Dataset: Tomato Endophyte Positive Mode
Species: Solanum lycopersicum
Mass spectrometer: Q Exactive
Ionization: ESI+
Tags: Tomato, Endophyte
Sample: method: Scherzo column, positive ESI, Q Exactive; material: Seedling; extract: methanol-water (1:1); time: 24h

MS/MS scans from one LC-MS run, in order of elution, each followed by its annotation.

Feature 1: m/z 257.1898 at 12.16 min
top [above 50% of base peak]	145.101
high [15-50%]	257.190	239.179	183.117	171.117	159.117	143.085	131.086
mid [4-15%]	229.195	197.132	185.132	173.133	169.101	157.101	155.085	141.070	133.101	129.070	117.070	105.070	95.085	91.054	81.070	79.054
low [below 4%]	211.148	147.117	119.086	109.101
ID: Composition C18H25O+; not identified further. (p = 1.00).
Fragment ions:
  257.190 = C18H25O+ precursor
  239.179 = C18H23+
  229.195 = C17H25+
  197.132 = C15H17+
  185.132 = C14H17+
  183.117 = C14H15+
  173.133 = C13H17+
  171.117 = C13H15+
  169.101 = C13H13+
  159.117 = C12H15+
  157.101 = C12H13+
  155.085 = C12H11+
  145.101 = C11H13+
  143.085 = C11H11+
  141.070 = C11H9+
  133.101 = C10H13+
  131.086 = C10H11+
  129.070 = C10H9+
  117.070 = C9H9+
  105.070 = C8H9+
  95.085 = C7H11+
  91.054 = C7H7+
  81.070 = C6H9+
  79.054 = C6H7+

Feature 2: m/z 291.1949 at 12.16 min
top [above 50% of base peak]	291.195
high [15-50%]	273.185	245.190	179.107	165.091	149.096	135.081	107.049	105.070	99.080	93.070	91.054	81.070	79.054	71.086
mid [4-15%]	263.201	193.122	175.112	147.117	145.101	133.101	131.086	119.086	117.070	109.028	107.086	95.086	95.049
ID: Composition C18H27O3+; not identified further. (p = 1.00).
Fragment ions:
  291.195 = C18H27O3+ precursor
  273.185 = C18H25O2+
  263.201 = C17H27O2+
  245.190 = C17H25O+
  193.122 = C12H17O2+
  179.107 = C11H15O2+
  175.112 = C12H15O+
  165.091 = C10H13O2+
  149.096 = C10H13O+
  147.117 = C11H15+
  145.101 = C11H13+
  135.081 = C9H11O+
  133.101 = C10H13+
  131.086 = C10H11+
  119.086 = C9H11+
  117.070 = C9H9+
  109.028 = C6H5O2+
  107.086 = C8H11+
  107.049 = C7H7O+
  105.070 = C8H9+
  99.080 = C6H11O+
  95.086 = C7H11+
  95.049 = C6H7O+
  93.070 = C7H9+
  91.054 = C7H7+
  81.070 = C6H9+
  79.054 = C6H7+
  71.086 = C5H11+

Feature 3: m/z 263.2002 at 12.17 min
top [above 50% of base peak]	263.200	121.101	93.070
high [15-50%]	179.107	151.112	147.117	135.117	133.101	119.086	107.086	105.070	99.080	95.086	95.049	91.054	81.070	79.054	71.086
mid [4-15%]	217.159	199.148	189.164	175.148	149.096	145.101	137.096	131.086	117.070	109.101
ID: Composition C17H27O2+; not identified further. (p = 1.00).
Fragment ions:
  263.200 = C17H27O2+ precursor
  217.159 = C15H21O+
  199.148 = C15H19+
  189.164 = C14H21+
  179.107 = C11H15O2+
  175.148 = C13H19+
  151.112 = C10H15O+
  149.096 = C10H13O+
  147.117 = C11H15+
  145.101 = C11H13+
  137.096 = C9H13O+
  135.117 = C10H15+
  133.101 = C10H13+
  131.086 = C10H11+
  121.101 = C9H13+
  119.086 = C9H11+
  117.070 = C9H9+
  109.101 = C8H13+
  107.086 = C8H11+
  105.070 = C8H9+
  99.080 = C6H11O+
  95.086 = C7H11+
  95.049 = C6H7O+
  93.070 = C7H9+
  91.054 = C7H7+
  81.070 = C6H9+
  79.054 = C6H7+
  71.086 = C5H11+

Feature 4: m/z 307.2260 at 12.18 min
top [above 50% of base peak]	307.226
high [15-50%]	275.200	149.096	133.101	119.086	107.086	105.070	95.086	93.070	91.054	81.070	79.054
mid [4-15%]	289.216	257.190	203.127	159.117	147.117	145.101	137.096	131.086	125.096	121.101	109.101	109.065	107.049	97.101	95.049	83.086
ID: Composition C19H31O3+; not identified further. (p = 1.00).
Fragment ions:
  307.226 = C19H31O3+ precursor
  289.216 = C19H29O2+
  275.200 = C18H27O2+
  257.190 = C18H25O+
  159.117 = C12H15+
  149.096 = C10H13O+
  147.117 = C11H15+
  145.101 = C11H13+
  137.096 = C9H13O+
  133.101 = C10H13+
  131.086 = C10H11+
  125.096 = C8H13O+
  121.101 = C9H13+
  119.086 = C9H11+
  109.101 = C8H13+
  109.065 = C7H9O+
  107.086 = C8H11+
  107.049 = C7H7O+
  105.070 = C8H9+
  97.101 = C7H13+
  95.086 = C7H11+
  95.049 = C6H7O+
  93.070 = C7H9+
  91.054 = C7H7+
  83.086 = C6H11+
  81.070 = C6H9+
  79.054 = C6H7+

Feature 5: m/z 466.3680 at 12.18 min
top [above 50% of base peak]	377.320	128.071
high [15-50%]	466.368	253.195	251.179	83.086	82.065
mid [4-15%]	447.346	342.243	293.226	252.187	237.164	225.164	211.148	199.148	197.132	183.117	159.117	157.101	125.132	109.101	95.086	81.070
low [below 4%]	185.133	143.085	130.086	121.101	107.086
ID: Precursor ion composition C31H48NO2+; no structure assigned.
Fragment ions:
  466.368 = C31H48NO2+ precursor
  377.320 = C28H41+
  342.243 = C22H32NO2+
  293.226 = C22H29+
  253.195 = C19H25+
  251.179 = C19H23+
  237.164 = C18H21+
  225.164 = C17H21+
  211.148 = C16H19+
  199.148 = C15H19+
  197.132 = C15H17+
  183.117 = C14H15+
  159.117 = C12H15+
  157.101 = C12H13+
  128.071 = C6H10NO2+
  125.132 = C9H17+
  109.101 = C8H13+
  95.086 = C7H11+
  83.086 = C6H11+
  82.065 = C5H8N+
  81.070 = C6H9+

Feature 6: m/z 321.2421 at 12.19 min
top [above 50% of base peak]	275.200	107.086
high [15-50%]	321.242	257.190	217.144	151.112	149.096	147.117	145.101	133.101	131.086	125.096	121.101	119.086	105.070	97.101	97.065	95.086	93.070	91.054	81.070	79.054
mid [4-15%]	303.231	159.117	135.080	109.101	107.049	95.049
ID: Composition C20H33O3+; not identified further. (p = 1.00).
Fragment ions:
  321.242 = C20H33O3+ precursor
  303.231 = C20H31O2+
  275.200 = C18H27O2+
  257.190 = C18H25O+
  159.117 = C12H15+
  151.112 = C10H15O+
  149.096 = C10H13O+
  147.117 = C11H15+
  145.101 = C11H13+
  135.080 = C9H11O+
  133.101 = C10H13+
  131.086 = C10H11+
  125.096 = C8H13O+
  121.101 = C9H13+
  119.086 = C9H11+
  109.101 = C8H13+
  107.086 = C8H11+
  107.049 = C7H7O+
  105.070 = C8H9+
  97.101 = C7H13+
  97.065 = C6H9O+
  95.086 = C7H11+
  95.049 = C6H7O+
  93.070 = C7H9+
  91.054 = C7H7+
  81.070 = C6H9+
  79.054 = C6H7+

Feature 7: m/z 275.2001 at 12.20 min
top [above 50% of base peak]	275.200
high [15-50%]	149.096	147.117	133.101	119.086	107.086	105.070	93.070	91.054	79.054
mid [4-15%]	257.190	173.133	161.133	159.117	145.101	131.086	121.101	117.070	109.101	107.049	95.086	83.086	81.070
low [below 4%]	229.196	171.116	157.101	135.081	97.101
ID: Composition C18H27O2+; not identified further. Likely class: Fatty Acyls. (p = 1.00).
Fragment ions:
  275.200 = C18H27O2+ precursor
  257.190 = C18H25O+
  229.196 = C17H25+
  173.133 = C13H17+
  171.116 = C13H15+
  161.133 = C12H17+
  159.117 = C12H15+
  157.101 = C12H13+
  149.096 = C10H13O+
  147.117 = C11H15+
  145.101 = C11H13+
  135.081 = C9H11O+
  133.101 = C10H13+
  131.086 = C10H11+
  121.101 = C9H13+
  119.086 = C9H11+
  117.070 = C9H9+
  109.101 = C8H13+
  107.086 = C8H11+
  107.049 = C7H7O+
  105.070 = C8H9+
  97.101 = C7H13+
  95.086 = C7H11+
  93.070 = C7H9+
  91.054 = C7H7+
  83.086 = C6H11+
  81.070 = C6H9+
  79.054 = C6H7+

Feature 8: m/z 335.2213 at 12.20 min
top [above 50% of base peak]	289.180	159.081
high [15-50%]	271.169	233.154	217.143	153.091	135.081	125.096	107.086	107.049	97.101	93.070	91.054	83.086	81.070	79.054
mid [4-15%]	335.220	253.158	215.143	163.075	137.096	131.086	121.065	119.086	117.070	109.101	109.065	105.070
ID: Composition C20H31O4+; not identified further. (p = 0.99).
Fragment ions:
  335.220 = C20H31O4+ precursor
  289.180 = C18H25O3+
  271.169 = C18H23O2+
  253.158 = C18H21O+
  233.154 = C15H21O2+
  217.143 = C11H21O4+
  215.143 = C15H19O+
  163.075 = C10H11O2+
  159.081 = C11H11O+
  153.091 = C9H13O2+
  137.096 = C9H13O+
  135.081 = C9H11O+
  131.086 = C10H11+
  125.096 = C8H13O+
  121.065 = C8H9O+
  119.086 = C9H11+
  117.070 = C9H9+
  109.101 = C8H13+
  109.065 = C7H9O+
  107.086 = C8H11+
  107.049 = C7H7O+
  105.070 = C8H9+
  97.101 = C7H13+
  93.070 = C7H9+
  91.054 = C7H7+
  83.086 = C6H11+
  81.070 = C6H9+
  79.054 = C6H7+

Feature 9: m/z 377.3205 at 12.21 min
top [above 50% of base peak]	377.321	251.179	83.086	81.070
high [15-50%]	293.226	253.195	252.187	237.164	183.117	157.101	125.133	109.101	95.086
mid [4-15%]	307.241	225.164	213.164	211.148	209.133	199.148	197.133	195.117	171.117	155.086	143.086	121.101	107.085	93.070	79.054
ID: Composition C28H41+; not identified further. (p = 0.94).
Candidates, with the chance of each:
  0.10 CC(C)C(C)C=CC(C)C1CCC2C3=CC=C4C=CCCC4(C)C3=CCC21C as [M+H]+
  0.03 1alpha-hydroxyvitamin D2, C=C1C(=CC=C2CCCC3(C)C2CCC3C(C)C=CC(C)C(C)C)CC(O)CC1O as [M+H-2H2O]+
  0.87 not listed
Fragment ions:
  377.321 = C28H41+ precursor
  307.241 = C23H31+
  293.226 = C22H29+
  253.195 = C19H25+
  252.187 = C19H24+•
  251.179 = C19H23+
  237.164 = C18H21+
  225.164 = C17H21+
  213.164 = C16H21+
  211.148 = C16H19+
  209.133 = C16H17+
  199.148 = C15H19+
  197.133 = C15H17+
  195.117 = C15H15+
  183.117 = C14H15+
  171.117 = C13H15+
  157.101 = C12H13+
  155.086 = C12H11+
  143.086 = C11H11+
  125.133 = C9H17+
  121.101 = C9H13+
  109.101 = C8H13+
  107.085 = C8H11+
  95.086 = C7H11+
  93.070 = C7H9+
  83.086 = C6H11+
  81.070 = C6H9+
  79.054 = C6H7+

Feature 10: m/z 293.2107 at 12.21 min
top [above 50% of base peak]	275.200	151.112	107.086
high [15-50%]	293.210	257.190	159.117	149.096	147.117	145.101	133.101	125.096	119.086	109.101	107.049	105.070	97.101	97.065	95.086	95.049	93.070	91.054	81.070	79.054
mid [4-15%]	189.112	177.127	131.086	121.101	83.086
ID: Composition C18H29O3+; not identified further. (p = 1.00).
Fragment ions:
  293.210 = C18H29O3+ precursor
  275.200 = C18H27O2+
  257.190 = C18H25O+
  177.127 = C12H17O+
  159.117 = C12H15+
  151.112 = C10H15O+
  149.096 = C10H13O+
  147.117 = C11H15+
  145.101 = C11H13+
  133.101 = C10H13+
  131.086 = C10H11+
  125.096 = C8H13O+
  121.101 = C9H13+
  119.086 = C9H11+
  109.101 = C8H13+
  107.086 = C8H11+
  107.049 = C7H7O+
  105.070 = C8H9+
  97.101 = C7H13+
  97.065 = C6H9O+
  95.086 = C7H11+
  95.049 = C6H7O+
  93.070 = C7H9+
  91.054 = C7H7+
  83.086 = C6H11+
  81.070 = C6H9+
  79.054 = C6H7+

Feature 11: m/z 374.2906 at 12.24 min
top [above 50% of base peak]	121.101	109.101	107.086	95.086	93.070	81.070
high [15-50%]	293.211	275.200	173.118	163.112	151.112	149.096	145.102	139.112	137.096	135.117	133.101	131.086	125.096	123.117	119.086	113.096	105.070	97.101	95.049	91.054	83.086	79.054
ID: Likely formula C20H36O5 ([M+NH4]+, ion C20H40NO5+). (p = 0.96).
Fragment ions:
  293.211 = C18H29O3+
  275.200 = C18H27O2+
  173.118 = C9H17O3+
  163.112 = C11H15O+
  151.112 = C10H15O+
  149.096 = C10H13O+
  145.102 = C11H13+
  139.112 = C9H15O+
  137.096 = C9H13O+
  135.117 = C10H15+
  133.101 = C10H13+
  131.086 = C10H11+
  125.096 = C8H13O+
  123.117 = C9H15+
  121.101 = C9H13+
  119.086 = C9H11+
  113.096 = C7H13O+
  109.101 = C8H13+
  107.086 = C8H11+
  105.070 = C8H9+
  97.101 = C7H13+
  95.086 = C7H11+
  95.049 = C6H7O+
  93.070 = C7H9+
  91.054 = C7H7+
  83.086 = C6H11+
  81.070 = C6H9+
  79.054 = C6H7+

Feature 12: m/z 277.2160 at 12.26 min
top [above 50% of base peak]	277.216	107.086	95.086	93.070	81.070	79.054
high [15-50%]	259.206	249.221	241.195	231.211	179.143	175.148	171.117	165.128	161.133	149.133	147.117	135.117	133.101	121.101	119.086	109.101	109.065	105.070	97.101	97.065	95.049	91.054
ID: Composition C18H29O2+; not identified further. (p = 1.00).
Fragment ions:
  277.216 = C18H29O2+ precursor
  259.206 = C18H27O+
  249.221 = C17H29O+
  241.195 = C18H25+
  231.211 = C17H27+
  179.143 = C12H19O+
  175.148 = C13H19+
  165.128 = C11H17O+
  161.133 = C12H17+
  149.133 = C11H17+
  147.117 = C11H15+
  135.117 = C10H15+
  133.101 = C10H13+
  121.101 = C9H13+
  119.086 = C9H11+
  109.101 = C8H13+
  109.065 = C7H9O+
  107.086 = C8H11+
  105.070 = C8H9+
  97.101 = C7H13+
  97.065 = C6H9O+
  95.086 = C7H11+
  95.049 = C6H7O+
  93.070 = C7H9+
  91.054 = C7H7+
  81.070 = C6H9+
  79.054 = C6H7+

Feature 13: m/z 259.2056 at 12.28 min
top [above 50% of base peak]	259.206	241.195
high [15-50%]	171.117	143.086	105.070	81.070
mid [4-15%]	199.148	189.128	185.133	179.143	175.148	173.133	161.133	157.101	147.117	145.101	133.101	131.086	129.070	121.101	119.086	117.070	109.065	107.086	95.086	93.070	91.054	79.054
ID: Composition C18H27O+; not identified further. (p = 1.00).
Fragment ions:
  259.206 = C18H27O+ precursor
  241.195 = C18H25+
  199.148 = C15H19+
  189.128 = C13H17O+
  185.133 = C14H17+
  179.143 = C12H19O+
  175.148 = C13H19+
  173.133 = C13H17+
  171.117 = C13H15+
  161.133 = C12H17+
  157.101 = C12H13+
  147.117 = C11H15+
  145.101 = C11H13+
  143.086 = C11H11+
  133.101 = C10H13+
  131.086 = C10H11+
  129.070 = C10H9+
  121.101 = C9H13+
  119.086 = C9H11+
  117.070 = C9H9+
  109.065 = C7H9O+
  107.086 = C8H11+
  105.070 = C8H9+
  95.086 = C7H11+
  93.070 = C7H9+
  91.054 = C7H7+
  81.070 = C6H9+
  79.054 = C6H7+

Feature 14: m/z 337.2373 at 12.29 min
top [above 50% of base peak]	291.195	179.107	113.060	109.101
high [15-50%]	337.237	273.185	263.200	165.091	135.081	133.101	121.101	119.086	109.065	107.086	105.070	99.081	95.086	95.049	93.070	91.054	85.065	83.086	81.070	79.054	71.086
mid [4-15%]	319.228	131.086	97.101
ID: Composition C20H33O4+; not identified further. (p = 1.00).
Fragment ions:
  337.237 = C20H33O4+ precursor
  319.228 = C20H31O3+
  291.195 = C18H27O3+
  273.185 = C18H25O2+
  263.200 = C17H27O2+
  179.107 = C11H15O2+
  165.091 = C10H13O2+
  135.081 = C9H11O+
  133.101 = C10H13+
  131.086 = C10H11+
  121.101 = C9H13+
  119.086 = C9H11+
  113.060 = C6H9O2+
  109.101 = C8H13+
  109.065 = C7H9O+
  107.086 = C8H11+
  105.070 = C8H9+
  99.081 = C6H11O+
  97.101 = C7H13+
  95.086 = C7H11+
  95.049 = C6H7O+
  93.070 = C7H9+
  91.054 = C7H7+
  85.065 = C5H9O+
  83.086 = C6H11+
  81.070 = C6H9+
  79.054 = C6H7+
  71.086 = C5H11+

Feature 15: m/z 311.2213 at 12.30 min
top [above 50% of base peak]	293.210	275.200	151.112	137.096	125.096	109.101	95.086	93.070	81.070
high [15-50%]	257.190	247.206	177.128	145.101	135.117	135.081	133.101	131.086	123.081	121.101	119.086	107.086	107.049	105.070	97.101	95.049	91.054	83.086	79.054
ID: Composition C18H31O4+; not identified further. (p = 1.00).
Fragment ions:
  293.210 = C18H29O3+
  275.200 = C18H27O2+
  257.190 = C18H25O+
  247.206 = C17H27O+
  177.128 = C12H17O+
  151.112 = C10H15O+
  145.101 = C11H13+
  137.096 = C9H13O+
  135.117 = C10H15+
  135.081 = C9H11O+
  133.101 = C10H13+
  131.086 = C10H11+
  125.096 = C8H13O+
  123.081 = C8H11O+
  121.101 = C9H13+
  119.086 = C9H11+
  109.101 = C8H13+
  107.086 = C8H11+
  107.049 = C7H7O+
  105.070 = C8H9+
  97.101 = C7H13+
  95.086 = C7H11+
  95.049 = C6H7O+
  93.070 = C7H9+
  91.054 = C7H7+
  83.086 = C6H11+
  81.070 = C6H9+
  79.054 = C6H7+

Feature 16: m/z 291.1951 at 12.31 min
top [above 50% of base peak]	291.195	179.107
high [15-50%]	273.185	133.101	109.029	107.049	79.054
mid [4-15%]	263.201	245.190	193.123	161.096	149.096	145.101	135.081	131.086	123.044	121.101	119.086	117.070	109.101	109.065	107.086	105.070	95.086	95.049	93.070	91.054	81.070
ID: Composition C18H27O3+; not identified further. Possibly formed in the source. (p = 1.00).
Fragment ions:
  291.195 = C18H27O3+ precursor
  273.185 = C18H25O2+
  263.201 = C17H27O2+
  245.190 = C17H25O+
  193.123 = C12H17O2+
  179.107 = C11H15O2+
  161.096 = C11H13O+
  149.096 = C10H13O+
  145.101 = C11H13+
  135.081 = C9H11O+
  133.101 = C10H13+
  131.086 = C10H11+
  123.044 = C7H7O2+
  121.101 = C9H13+
  119.086 = C9H11+
  117.070 = C9H9+
  109.101 = C8H13+
  109.065 = C7H9O+
  109.029 = C6H5O2+
  107.086 = C8H11+
  107.049 = C7H7O+
  105.070 = C8H9+
  95.086 = C7H11+
  95.049 = C6H7O+
  93.070 = C7H9+
  91.054 = C7H7+
  81.070 = C6H9+
  79.054 = C6H7+

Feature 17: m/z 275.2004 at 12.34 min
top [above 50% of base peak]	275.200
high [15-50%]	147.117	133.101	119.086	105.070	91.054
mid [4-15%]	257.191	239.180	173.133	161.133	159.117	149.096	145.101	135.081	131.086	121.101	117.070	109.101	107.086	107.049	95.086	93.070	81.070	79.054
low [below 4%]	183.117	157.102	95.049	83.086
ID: Composition C18H27O2+; not identified further. Likely class: Fatty Acyls. (p = 1.00).
Fragment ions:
  275.200 = C18H27O2+ precursor
  257.191 = C18H25O+
  239.180 = C18H23+
  173.133 = C13H17+
  161.133 = C12H17+
  159.117 = C12H15+
  157.102 = C12H13+
  149.096 = C10H13O+
  147.117 = C11H15+
  145.101 = C11H13+
  135.081 = C9H11O+
  133.101 = C10H13+
  131.086 = C10H11+
  121.101 = C9H13+
  119.086 = C9H11+
  117.070 = C9H9+
  109.101 = C8H13+
  107.086 = C8H11+
  107.049 = C7H7O+
  105.070 = C8H9+
  95.086 = C7H11+
  95.049 = C6H7O+
  93.070 = C7H9+
  91.054 = C7H7+
  83.086 = C6H11+
  81.070 = C6H9+
  79.054 = C6H7+

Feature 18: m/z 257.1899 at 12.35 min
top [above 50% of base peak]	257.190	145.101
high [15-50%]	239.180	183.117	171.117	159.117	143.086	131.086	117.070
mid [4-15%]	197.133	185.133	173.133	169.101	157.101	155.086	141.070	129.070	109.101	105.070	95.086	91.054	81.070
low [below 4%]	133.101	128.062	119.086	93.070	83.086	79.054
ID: Composition C18H25O+; not identified further. (p = 1.00).
Fragment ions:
  257.190 = C18H25O+ precursor
  239.180 = C18H23+
  197.133 = C15H17+
  185.133 = C14H17+
  183.117 = C14H15+
  173.133 = C13H17+
  171.117 = C13H15+
  169.101 = C13H13+
  159.117 = C12H15+
  157.101 = C12H13+
  155.086 = C12H11+
  145.101 = C11H13+
  143.086 = C11H11+
  141.070 = C11H9+
  131.086 = C10H11+
  129.070 = C10H9+
  117.070 = C9H9+
  109.101 = C8H13+
  105.070 = C8H9+
  95.086 = C7H11+
  91.054 = C7H7+
  81.070 = C6H9+

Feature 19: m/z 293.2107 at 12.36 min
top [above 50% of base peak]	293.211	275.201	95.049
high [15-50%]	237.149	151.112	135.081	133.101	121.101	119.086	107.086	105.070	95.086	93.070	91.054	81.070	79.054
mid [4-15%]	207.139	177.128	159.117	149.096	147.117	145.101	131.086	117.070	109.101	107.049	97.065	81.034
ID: Composition C18H29O3+; not identified further. (p = 1.00).
Fragment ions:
  293.211 = C18H29O3+ precursor
  275.201 = C18H27O2+
  237.149 = C14H21O3+
  207.139 = C13H19O2+
  177.128 = C12H17O+
  159.117 = C12H15+
  151.112 = C10H15O+
  149.096 = C10H13O+
  147.117 = C11H15+
  145.101 = C11H13+
  135.081 = C9H11O+
  133.101 = C10H13+
  131.086 = C10H11+
  121.101 = C9H13+
  119.086 = C9H11+
  117.070 = C9H9+
  109.101 = C8H13+
  107.086 = C8H11+
  107.049 = C7H7O+
  105.070 = C8H9+
  97.065 = C6H9O+
  95.086 = C7H11+
  95.049 = C6H7O+
  93.070 = C7H9+
  91.054 = C7H7+
  81.070 = C6H9+
  81.034 = C5H5O+
  79.054 = C6H7+

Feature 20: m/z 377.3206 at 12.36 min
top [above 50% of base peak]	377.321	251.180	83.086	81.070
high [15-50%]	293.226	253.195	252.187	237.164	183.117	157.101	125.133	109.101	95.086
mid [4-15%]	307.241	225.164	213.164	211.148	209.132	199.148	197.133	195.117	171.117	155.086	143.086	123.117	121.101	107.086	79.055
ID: Composition C28H41+; not identified further. (p = 0.94).
Candidates, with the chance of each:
  0.10 CC(C)C(C)C=CC(C)C1CCC2C3=CC=C4C=CCCC4(C)C3=CCC21C as [M+H]+
  0.03 1alpha-hydroxyvitamin D2, C=C1C(=CC=C2CCCC3(C)C2CCC3C(C)C=CC(C)C(C)C)CC(O)CC1O as [M+H-2H2O]+
  0.87 not listed
Fragment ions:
  377.321 = C28H41+ precursor
  307.241 = C23H31+
  293.226 = C22H29+
  253.195 = C19H25+
  252.187 = C19H24+•
  251.180 = C19H23+
  237.164 = C18H21+
  225.164 = C17H21+
  213.164 = C16H21+
  211.148 = C16H19+
  209.132 = C16H17+
  199.148 = C15H19+
  197.133 = C15H17+
  195.117 = C15H15+
  183.117 = C14H15+
  171.117 = C13H15+
  157.101 = C12H13+
  155.086 = C12H11+
  143.086 = C11H11+
  125.133 = C9H17+
  123.117 = C9H15+
  121.101 = C9H13+
  109.101 = C8H13+
  107.086 = C8H11+
  95.086 = C7H11+
  83.086 = C6H11+
  81.070 = C6H9+
  79.055 = C6H7+

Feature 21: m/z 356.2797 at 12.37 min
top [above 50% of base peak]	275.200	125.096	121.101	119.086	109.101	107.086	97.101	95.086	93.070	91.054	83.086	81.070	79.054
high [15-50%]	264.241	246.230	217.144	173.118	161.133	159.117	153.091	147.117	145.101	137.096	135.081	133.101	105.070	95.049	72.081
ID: Composition C20H38NO4+; not identified further. (p = 0.98).
Fragment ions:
  275.200 = C18H27O2+
  217.144 = C11H21O4+
  173.118 = C9H17O3+
  161.133 = C12H17+
  159.117 = C12H15+
  153.091 = C9H13O2+
  147.117 = C11H15+
  145.101 = C11H13+
  137.096 = C9H13O+
  135.081 = C9H11O+
  133.101 = C10H13+
  125.096 = C8H13O+
  121.101 = C9H13+
  119.086 = C9H11+
  109.101 = C8H13+
  107.086 = C8H11+
  105.070 = C8H9+
  97.101 = C7H13+
  95.086 = C7H11+
  95.049 = C6H7O+
  93.070 = C7H9+
  91.054 = C7H7+
  83.086 = C6H11+
  81.070 = C6H9+
  79.054 = C6H7+

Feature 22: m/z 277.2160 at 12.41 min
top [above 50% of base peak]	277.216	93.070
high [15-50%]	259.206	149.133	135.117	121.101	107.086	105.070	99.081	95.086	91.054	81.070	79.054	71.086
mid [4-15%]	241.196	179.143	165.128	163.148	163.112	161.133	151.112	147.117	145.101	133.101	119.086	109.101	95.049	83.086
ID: Composition C18H29O2+; not identified further. (p = 1.00).
Fragment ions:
  277.216 = C18H29O2+ precursor
  259.206 = C18H27O+
  241.196 = C18H25+
  179.143 = C12H19O+
  165.128 = C11H17O+
  163.148 = C12H19+
  163.112 = C11H15O+
  161.133 = C12H17+
  151.112 = C10H15O+
  149.133 = C11H17+
  147.117 = C11H15+
  145.101 = C11H13+
  135.117 = C10H15+
  133.101 = C10H13+
  121.101 = C9H13+
  119.086 = C9H11+
  109.101 = C8H13+
  107.086 = C8H11+
  105.070 = C8H9+
  99.081 = C6H11O+
  95.086 = C7H11+
  95.049 = C6H7O+
  93.070 = C7H9+
  91.054 = C7H7+
  83.086 = C6H11+
  81.070 = C6H9+
  79.054 = C6H7+
  71.086 = C5H11+
